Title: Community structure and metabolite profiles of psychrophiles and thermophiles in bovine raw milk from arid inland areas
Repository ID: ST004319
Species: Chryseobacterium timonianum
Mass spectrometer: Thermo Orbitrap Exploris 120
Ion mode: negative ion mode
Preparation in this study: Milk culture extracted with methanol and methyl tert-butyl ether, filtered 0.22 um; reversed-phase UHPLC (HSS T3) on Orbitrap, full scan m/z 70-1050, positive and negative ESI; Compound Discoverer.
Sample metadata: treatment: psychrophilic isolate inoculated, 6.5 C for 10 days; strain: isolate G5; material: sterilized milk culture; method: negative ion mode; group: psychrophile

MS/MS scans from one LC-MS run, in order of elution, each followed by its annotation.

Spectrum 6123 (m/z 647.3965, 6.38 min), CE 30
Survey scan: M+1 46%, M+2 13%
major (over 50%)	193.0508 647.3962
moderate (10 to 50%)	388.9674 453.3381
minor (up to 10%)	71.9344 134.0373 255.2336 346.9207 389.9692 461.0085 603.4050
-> Composition C40H55O7-; not identified further. Likely class: Prenol lipids.
Peak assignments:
- 193.0508 C10H9O4-
- 255.2336 C16H31O2-
- 453.3381 C30H45O3-
- 603.4050 C39H55O5- (loss of CO2)
- 647.3962 C40H55O7- (precursor)

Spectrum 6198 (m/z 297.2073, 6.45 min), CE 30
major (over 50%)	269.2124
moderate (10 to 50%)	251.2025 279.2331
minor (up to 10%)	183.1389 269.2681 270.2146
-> Composition C17H29O4-; not identified further.
Peak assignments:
- 183.1389 C11H19O2-
- 251.2025 C16H27O2- (loss of CH2O2)
- 269.2124 C16H29O3- (loss of CO)

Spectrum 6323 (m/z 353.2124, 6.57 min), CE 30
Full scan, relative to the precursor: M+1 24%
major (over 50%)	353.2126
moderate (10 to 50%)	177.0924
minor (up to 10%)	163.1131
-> Likely formula C23H30O3 ([M-H]-, ion C23H29O3-). Likely class: Benzene and substituted derivatives.
Peak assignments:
- 163.1131 C11H15O-
- 177.0924 C11H13O2-
- 353.2126 C23H29O3- (precursor)
Ranked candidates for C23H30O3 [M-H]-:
- Cc1cc(Cc2cc(C)cc(C(C)(C)C=O)c2O)c(O)c(C(C)(C)C)c1 (in silico): 0.10
- Cc1cc(C(C)(C)C)cc(Cc2cc(C(C)(C)C)cc(C=O)c2O)c1O: 0.09
- Cc1cc(Cc2cc(C=O)cc(C(C)(C)C)c2O)c(O)c(C(C)(C)C)c1 (in silico): 0.04
- bis(3-tert-butyl-2-hydroxy-5-methylphenyl)methanone, Cc1cc(C(=O)c2cc(C)cc(C(C)(C)C)c2O)c(O)c(C(C)(C)C)c1: 0.03
- other: 0.74
